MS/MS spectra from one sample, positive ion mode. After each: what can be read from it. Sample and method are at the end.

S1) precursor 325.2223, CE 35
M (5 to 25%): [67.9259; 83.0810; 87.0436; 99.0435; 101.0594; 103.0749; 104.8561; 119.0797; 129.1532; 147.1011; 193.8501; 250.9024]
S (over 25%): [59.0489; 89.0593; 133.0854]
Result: C15H33O7+; most likely C15H32O7 as [M+H]+. No structure assigned. Class: Organooxygen compounds. It comes off at 1.1 min.
Possible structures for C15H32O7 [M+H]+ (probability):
OCCCOCCCOCCCOCCOCCOCCO (in silico) (0.06)
CCOCCOCCOCCOCCOCCOCCOC (0.05)
COCCOCCCOCCOCCOCCOCCOC (in silico) (0.03)
none of these (0.86)
Fragment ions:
59.0489: C3H7O+
87.0436: C4H7O2+
89.0593: C4H9O2+
99.0435: C5H7O2+
101.0594: C5H9O2+
103.0749: C5H11O2+
133.0854: C6H13O3+
147.1011: C7H15O3+

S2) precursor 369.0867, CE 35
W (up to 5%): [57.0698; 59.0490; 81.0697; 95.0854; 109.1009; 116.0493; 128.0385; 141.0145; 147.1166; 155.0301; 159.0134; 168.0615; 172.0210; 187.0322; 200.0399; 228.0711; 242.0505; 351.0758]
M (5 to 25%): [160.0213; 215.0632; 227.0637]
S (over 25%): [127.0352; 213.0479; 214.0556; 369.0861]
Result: Level 4: C20H14F2N2OS | [M+H]+. It comes off at 1.0 min.
Fragment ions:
59.0490: C3H7O+
127.0352: C7H5F2+
369.0861: C20H15F2N2OS+ precursor

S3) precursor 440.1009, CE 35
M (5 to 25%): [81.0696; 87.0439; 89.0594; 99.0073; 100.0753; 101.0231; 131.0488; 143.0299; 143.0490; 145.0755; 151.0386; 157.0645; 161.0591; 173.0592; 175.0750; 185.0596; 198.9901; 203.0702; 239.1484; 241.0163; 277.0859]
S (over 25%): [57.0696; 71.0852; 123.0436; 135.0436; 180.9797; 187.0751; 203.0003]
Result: C19H22NO9S+; most likely C19H18O9S as [M+NH4]+. No structure assigned. Class: Furanoid lignans. It comes off at 0.8 min.
Possible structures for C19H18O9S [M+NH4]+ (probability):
O=S(=O)(O)Oc1ccc(C2OCC3C(c4ccc5c(c4)OCO5)OCC23)cc1O (in silico) (0.06)
O=S(=O)(O)Oc1cc(C2OCC3C(c4ccc5c(c4)OCO5)OCC23)ccc1O (in silico) (0.05)
none of these (0.89)
Fragment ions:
57.0696: C4H9+
71.0852: C5H11+
81.0696: C6H9+
87.0439: C4H7O2+
89.0594: C4H9O2+
99.0073: C4H3O3+
101.0231: C4H5O3+
123.0436: C7H7O2+
131.0488: C9H7O+
135.0436: C8H7O2+
143.0490: C10H7O+
151.0386: C8H7O3+
157.0645: C11H9O+
161.0591: C10H9O2+
173.0592: C11H9O2+
175.0750: C11H11O2+
180.9797: C4H5O6S+
185.0596: C12H9O2+
187.0751: C12H11O2+
198.9901: C4H7O7S+
203.0003: C7H7O5S+
203.0702: C12H11O3+
241.0163: C10H9O5S+
277.0859: C18H13O3+

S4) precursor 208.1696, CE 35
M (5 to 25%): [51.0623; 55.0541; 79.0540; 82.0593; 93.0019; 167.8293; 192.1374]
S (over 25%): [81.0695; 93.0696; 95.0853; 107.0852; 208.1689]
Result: The ion is C13H22NO+. It comes off at 0.4 min.
Possible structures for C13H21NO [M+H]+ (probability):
N-[1-(1-adamantyl)ethyl]formamide, CC(NC=O)C12CC3CC(CC(C3)C1)C2 (0.05)
N-(3-methyl-1-adamantyl)acetamide, CC(=O)NC12CC3CC(CC(C)(C3)C1)C2 (0.05)
C=C(C)C1CCC(C)=C1CCC(C)=NO (0.03)
none of these (0.87)
Fragment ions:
55.0541: C4H7+
79.0540: C6H7+
81.0695: C6H9+
93.0696: C7H9+
95.0853: C7H11+
107.0852: C8H11+
192.1374: C12H18NO+ (loss of CH4)
208.1689: C13H22NO+ precursor

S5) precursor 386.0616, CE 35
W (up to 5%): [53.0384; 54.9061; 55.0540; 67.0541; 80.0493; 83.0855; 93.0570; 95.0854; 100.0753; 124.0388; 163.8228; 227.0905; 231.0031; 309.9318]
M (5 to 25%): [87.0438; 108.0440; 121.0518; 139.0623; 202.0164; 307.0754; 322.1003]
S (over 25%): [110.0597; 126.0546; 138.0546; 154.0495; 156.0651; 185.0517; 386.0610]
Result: C15H14F2N3O5S+; most likely C15H13F2N3O5S as [M+H]+. No structure assigned. Class: Benzimidazoles. It comes off at 0.8 min.
Possible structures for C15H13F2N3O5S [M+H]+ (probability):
COc1c(CS(=O)(=O)c2nc3ccc(OC(F)F)cc3[nH]2)[nH]ccc1=O (in silico) (0.18)
none of these (0.82)
Fragment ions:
87.0438: C4H7O2+
100.0753: C5H10NO+
108.0440: C6H6NO+
110.0597: C6H8NO+
121.0518: C7H7NO+•
126.0546: C6H8NO2+
138.0546: C7H8NO2+
139.0623: C7H9NO2+•
185.0517: C8H7F2N2O+
386.0610: C15H14F2N3O5S+ precursor

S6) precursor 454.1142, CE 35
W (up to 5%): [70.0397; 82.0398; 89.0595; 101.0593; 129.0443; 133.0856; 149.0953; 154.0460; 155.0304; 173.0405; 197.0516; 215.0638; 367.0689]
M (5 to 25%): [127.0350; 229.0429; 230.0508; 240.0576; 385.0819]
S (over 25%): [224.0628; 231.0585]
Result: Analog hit: Isavuconazole | CC(c1nc(-c2ccc(C#N)cc2)cs1)C(O)(Cn1cncn1)c1cc(F)ccc1F | [M+H]+ | delta +15.9949 | +O. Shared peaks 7, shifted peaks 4. Formula C22H17F2N5O2S, [M+H]+. Treat the relationship as a lead only. It comes off at 0.8 min.
Fragment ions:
82.0398: C3H4N3+
127.0350: C7H5F2+
154.0460: C8H6F2N+
155.0304: C8H5F2O+
197.0516: C9H7F2N2O+
224.0628: C10H8F2N3O+
367.0689: C20H13F2N2OS+ (loss of C2H5N3O)

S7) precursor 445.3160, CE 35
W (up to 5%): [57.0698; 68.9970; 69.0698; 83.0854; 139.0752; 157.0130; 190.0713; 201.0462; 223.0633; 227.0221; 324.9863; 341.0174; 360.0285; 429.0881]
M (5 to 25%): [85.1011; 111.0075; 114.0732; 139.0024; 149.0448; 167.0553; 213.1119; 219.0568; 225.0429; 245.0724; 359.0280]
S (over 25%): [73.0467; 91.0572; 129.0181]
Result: The ion is C24H45O7+. Class: Carboxylic acids and derivatives. It comes off at 0.9 min.
Possible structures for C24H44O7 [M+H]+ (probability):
trihexyl 2-hydroxypropane-1,2,3-tricarboxylate, CCCCCCOC(=O)CC(O)(CC(=O)OCCCCCC)C(=O)OCCCCCC (0.23)
Stearyl citrate, CCCCCCCCCCCCCCCCCCOC(=O)CC(O)(CC(=O)O)C(=O)O (0.10)
none of these (0.67)
Fragment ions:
85.1011: C6H13+
111.0075: C5H3O3+
129.0181: C5H5O4+
139.0752: C8H11O2+
149.0448: C5H9O5+
167.0553: C5H11O6+
213.1119: C11H17O4+

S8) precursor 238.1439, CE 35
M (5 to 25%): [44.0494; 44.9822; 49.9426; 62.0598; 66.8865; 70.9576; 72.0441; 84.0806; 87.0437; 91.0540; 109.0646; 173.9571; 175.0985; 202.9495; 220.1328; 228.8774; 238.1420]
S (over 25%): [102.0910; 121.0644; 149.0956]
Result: Unassigned. It comes off at 0.6 min.

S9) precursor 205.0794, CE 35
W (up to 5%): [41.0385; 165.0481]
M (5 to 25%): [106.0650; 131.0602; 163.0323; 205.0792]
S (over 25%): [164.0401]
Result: C11H13N2S+; most likely C11H12N2S as [M+H]+. No structure assigned. It comes off at 1.0 min.
Possible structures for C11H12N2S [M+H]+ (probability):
6-methyl-2-prop-2-enylsulfanyl-1H-benzimidazole, C=CCSc1nc2ccc(C)cc2[nH]1 (0.21)
4-methyl-2-prop-2-enylsulfanyl-1H-benzimidazole, C=CCSc1nc2c(C)cccc2[nH]1 (0.04)
none of these (0.75)
Fragment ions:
106.0650: C7H8N+ (loss of C4H5NS)
131.0602: C8H7N2+ (loss of C3H6S)
163.0323: C8H7N2S+ (loss of C3H6)
164.0401: C8H8N2S+•
205.0792: C11H13N2S+ precursor

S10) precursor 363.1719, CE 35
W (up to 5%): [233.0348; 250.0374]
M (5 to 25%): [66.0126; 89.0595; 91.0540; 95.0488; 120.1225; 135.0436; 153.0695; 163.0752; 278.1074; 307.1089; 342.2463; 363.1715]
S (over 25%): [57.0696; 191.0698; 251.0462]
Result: The ion is C20H28O4P+. Class: Organic phosphoric acids and derivatives. Possibly formed in the source. It comes off at 0.9 min.
Fragment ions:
57.0696: C4H9+
91.0540: C7H7+
95.0488: C6H7O+
153.0695: C12H9+
233.0348: C12H10O3P+
251.0462: C12H12O4P+
307.1089: C16H20O4P+ (loss of C4H8)
363.1715: C20H28O4P+ precursor

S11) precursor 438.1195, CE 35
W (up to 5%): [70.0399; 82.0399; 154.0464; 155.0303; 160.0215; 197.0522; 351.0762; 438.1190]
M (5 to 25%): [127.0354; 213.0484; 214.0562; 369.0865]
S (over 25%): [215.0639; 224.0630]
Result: C22H17F2N5OS, seen as [M+H]+. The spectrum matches Isavuconazole, CC(c1nc(-c2ccc(C#N)cc2)cs1)C(O)(Cn1cncn1)c1cc(F)ccc1F (MSI level 2). Could also be Ravuconazole (CC(c1nc(-c2ccc(C#N)cc2)cs1)C(O)(Cn1cncn1)c1ccc(F)cc1F). Class: Benzene and substituted derivatives. It comes off at 1.0 min.
Fragment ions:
127.0354: C7H5F2+
154.0464: C8H6F2N+
155.0303: C8H5F2O+
197.0522: C9H7F2N2O+
213.0484: C9H10FN2OS+
224.0630: C10H8F2N3O+
369.0865: C20H15F2N2OS+ (loss of C2H3N3)
438.1190: C22H18F2N5OS+ precursor

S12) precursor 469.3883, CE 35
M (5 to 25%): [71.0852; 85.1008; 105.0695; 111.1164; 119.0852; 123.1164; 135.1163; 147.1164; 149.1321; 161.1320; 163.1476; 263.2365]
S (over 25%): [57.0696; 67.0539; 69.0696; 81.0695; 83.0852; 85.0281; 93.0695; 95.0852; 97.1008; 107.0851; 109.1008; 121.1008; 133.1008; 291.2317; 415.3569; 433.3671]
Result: Formula only (level 4): C28H52O5, [M+H]+. It comes off at 1.4 min.
Fragment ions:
57.0696: C4H9+
67.0539: C5H7+
69.0696: C5H9+
71.0852: C5H11+
81.0695: C6H9+
83.0852: C6H11+
85.0281: C4H5O2+
85.1008: C6H13+
93.0695: C7H9+
95.0852: C7H11+
97.1008: C7H13+
105.0695: C8H9+
107.0851: C8H11+
109.1008: C8H13+
111.1164: C8H15+
119.0852: C9H11+
121.1008: C9H13+
123.1164: C9H15+
133.1008: C10H13+
135.1163: C10H15+
147.1164: C11H15+
149.1321: C11H17+
161.1320: C12H17+
163.1476: C12H19+
263.2365: C18H31O+
415.3569: C28H47O2+ (loss of 3 H2O)
433.3671: C28H49O3+ (loss of 2 H2O)

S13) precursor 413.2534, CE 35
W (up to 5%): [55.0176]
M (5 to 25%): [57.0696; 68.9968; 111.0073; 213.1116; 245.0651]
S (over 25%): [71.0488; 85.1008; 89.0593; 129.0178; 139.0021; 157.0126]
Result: Best ion formula, uncertain: C22H37O7+. It comes off at 0.9 min.
Fragment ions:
57.0696: C4H9+
68.9968: C3HO2+
71.0488: C4H7O+
85.1008: C6H13+
89.0593: C4H9O2+
111.0073: C5H3O3+
129.0178: C5H5O4+
157.0126: C6H5O5+
213.1116: C11H17O4+
245.0651: C10H13O7+

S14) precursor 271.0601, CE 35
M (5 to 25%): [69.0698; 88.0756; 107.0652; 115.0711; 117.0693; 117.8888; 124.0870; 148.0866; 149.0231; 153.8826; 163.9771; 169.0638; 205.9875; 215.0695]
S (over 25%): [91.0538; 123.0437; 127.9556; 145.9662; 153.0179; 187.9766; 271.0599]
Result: The ion is C15H11O5+. Class: Isoflavonoids. It comes off at 0.8 min.
Fragment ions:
91.0538: C7H7+
123.0437: C7H7O2+
149.0231: C8H5O3+
153.0179: C7H5O4+
169.0638: C12H9O+
215.0695: C13H11O3+ (loss of C2O2)
271.0599: C15H11O5+ precursor

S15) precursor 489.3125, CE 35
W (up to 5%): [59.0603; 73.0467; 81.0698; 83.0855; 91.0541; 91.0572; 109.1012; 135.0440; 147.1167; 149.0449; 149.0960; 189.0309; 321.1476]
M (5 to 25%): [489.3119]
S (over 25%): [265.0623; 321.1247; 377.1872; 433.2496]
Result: C29H46O4P+; most likely C29H45O4P as [M+H]+. No structure assigned. Class: Organic phosphoric acids and derivatives. It comes off at 0.9 min.
Possible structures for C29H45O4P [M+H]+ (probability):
bis(2,4-ditert-butylphenyl) methyl phosphate, COP(=O)(Oc1ccc(C(C)(C)C)cc1C(C)(C)C)Oc1ccc(C(C)(C)C)cc1C(C)(C)C (0.30)
Cc1cc(C(C)(C)C)c(OP(=O)(O)Oc2ccc(C(C)(C)C)cc2C(C)(C)C)c(C(C)(C)C)c1 (in silico) (0.08)
none of these (0.62)
Fragment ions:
189.0309: C7H10O4P+
265.0623: C13H14O4P+
321.1247: C17H22O4P+
377.1872: C21H30O4P+
433.2496: C25H38O4P+ (loss of C4H8)
489.3119: C29H46O4P+ precursor

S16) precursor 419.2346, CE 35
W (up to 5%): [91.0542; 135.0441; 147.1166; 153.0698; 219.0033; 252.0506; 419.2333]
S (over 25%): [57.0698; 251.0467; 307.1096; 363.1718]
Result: The ion is C24H36O4P+. Class: Organic phosphoric acids and derivatives. Possibly formed in the source. It comes off at 0.9 min.
Fragment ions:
57.0698: C4H9+
251.0467: C12H12O4P+
363.1718: C20H28O4P+ (loss of C4H8)
419.2333: C24H36O4P+ precursor

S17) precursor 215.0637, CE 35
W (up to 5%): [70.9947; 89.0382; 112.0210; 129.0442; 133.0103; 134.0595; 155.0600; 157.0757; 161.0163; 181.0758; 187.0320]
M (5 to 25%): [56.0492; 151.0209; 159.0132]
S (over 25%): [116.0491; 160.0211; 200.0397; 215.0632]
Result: The ion is C12H11N2S+. Possibly formed in the source. It comes off at 1.0 min.
Fragment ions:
56.0492: C3H6N+
116.0491: C8H6N+ (loss of C4H5NS)
133.0103: C8H5S+ (loss of C4H6N2)
160.0211: C9H6NS+ (loss of C3H5N)
161.0163: C8H5N2S+ (loss of C4H6)
200.0397: C11H8N2S+•
215.0632: C12H11N2S+ precursor

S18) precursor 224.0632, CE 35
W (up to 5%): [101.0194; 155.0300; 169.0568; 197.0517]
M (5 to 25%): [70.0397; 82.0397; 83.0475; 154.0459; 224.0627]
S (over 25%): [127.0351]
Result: The ion is C10H8F2N3O+. Class: Organooxygen compounds. Possibly formed in the source. It comes off at 1.0 min.
Fragment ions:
82.0397: C3H4N3+
127.0351: C7H5F2+ (loss of C3H3N3O)
154.0459: C8H6F2N+ (loss of C2H2N2O)
155.0300: C8H5F2O+ (loss of C2H3N3)
224.0627: C10H8F2N3O+ precursor

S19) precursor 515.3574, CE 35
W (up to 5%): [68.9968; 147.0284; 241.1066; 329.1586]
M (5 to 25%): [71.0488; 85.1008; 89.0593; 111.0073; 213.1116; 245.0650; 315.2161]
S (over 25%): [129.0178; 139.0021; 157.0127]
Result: [M+H]+ of Butyryl trihexyl citrate (C28H50O8); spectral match. CCCCCCOC(=O)CC(CC(=O)OCCCCCC)(OC(=O)CCC)C(=O)OCCCCCC. It comes off at 0.9 min.
Fragment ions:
68.9968: C3HO2+
71.0488: C4H7O+ (piece *C(=O)CCC)
85.1008: C6H13+ (piece *CCCCCC)
111.0073: C5H3O3+
129.0178: C5H5O4+
147.0284: C5H7O5+
157.0127: C6H5O5+
213.1116: C11H17O4+
245.0650: C10H13O7+
315.2161: C17H31O5+

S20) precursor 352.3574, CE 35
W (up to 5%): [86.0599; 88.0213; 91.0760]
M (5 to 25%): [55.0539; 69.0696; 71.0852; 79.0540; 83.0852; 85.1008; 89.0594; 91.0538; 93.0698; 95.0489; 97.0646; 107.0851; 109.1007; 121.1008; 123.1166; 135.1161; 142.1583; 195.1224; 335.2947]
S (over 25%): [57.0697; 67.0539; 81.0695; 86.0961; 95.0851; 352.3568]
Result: Best ion formula, uncertain: C23H46NO+. It comes off at 0.9 min.
Fragment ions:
55.0539: C4H7+
57.0697: C4H9+
67.0539: C5H7+
69.0696: C5H9+
71.0852: C5H11+
79.0540: C6H7+
81.0695: C6H9+
83.0852: C6H11+
85.1008: C6H13+
86.0599: C4H8NO+
86.0961: C5H12N+
91.0538: C7H7+
93.0698: C7H9+
95.0489: C6H7O+
95.0851: C7H11+
97.0646: C6H9O+
107.0851: C8H11+
109.1007: C8H13+
121.1008: C9H13+
123.1166: C9H15+
135.1161: C10H15+
142.1583: C9H20N+
352.3568: C23H46NO+ precursor

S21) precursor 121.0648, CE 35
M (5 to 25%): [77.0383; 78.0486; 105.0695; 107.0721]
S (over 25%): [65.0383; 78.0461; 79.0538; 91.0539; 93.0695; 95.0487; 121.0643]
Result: The ion is C8H9O+. It comes off at 0.3 min.
Fragment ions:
65.0383: C5H5+ (loss of C3H4O)
77.0383: C6H5+ (loss of C2H4O)
78.0461: C6H6+•
79.0538: C6H7+ (loss of C2H2O)
91.0539: C7H7+ (loss of CH2O)
93.0695: C7H9+ (loss of CO)
95.0487: C6H7O+ (loss of C2H2)
121.0643: C8H9O+ precursor

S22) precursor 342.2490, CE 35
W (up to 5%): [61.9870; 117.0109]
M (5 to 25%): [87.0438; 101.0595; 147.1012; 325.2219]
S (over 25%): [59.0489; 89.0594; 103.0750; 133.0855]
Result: C15H36NO7+; most likely C15H32O7 as [M+NH4]+. No structure assigned. Class: Organooxygen compounds. It comes off at 1.2 min.
Possible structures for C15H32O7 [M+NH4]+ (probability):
CCOCCOCCOCCOCCOCCOCCOC (0.11)
COCCOCCCOCCOCCOCCOCCOC (in silico) (0.08)
OCCCOCCCOCCCOCCOCCOCCO (in silico) (0.03)
none of these (0.78)
Fragment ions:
59.0489: C3H7O+
87.0438: C4H7O2+
89.0594: C4H9O2+
101.0595: C5H9O2+
103.0750: C5H11O2+
133.0855: C6H13O3+
147.1012: C7H15O3+
325.2219: C15H33O7+ (loss of NH3)

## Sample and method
Source: Homo sapiens
MS platform: Thermo Orbitrap Fusion Lumos Tribrid
Method: HILIC positive
Time: day 28 after CAR T infusion
Clinical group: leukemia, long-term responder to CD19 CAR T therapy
Treatment: CD19 CAR T cell therapy
Material: bone marrow serum
Sample metadata: sample source: Bone marrow serum
Title: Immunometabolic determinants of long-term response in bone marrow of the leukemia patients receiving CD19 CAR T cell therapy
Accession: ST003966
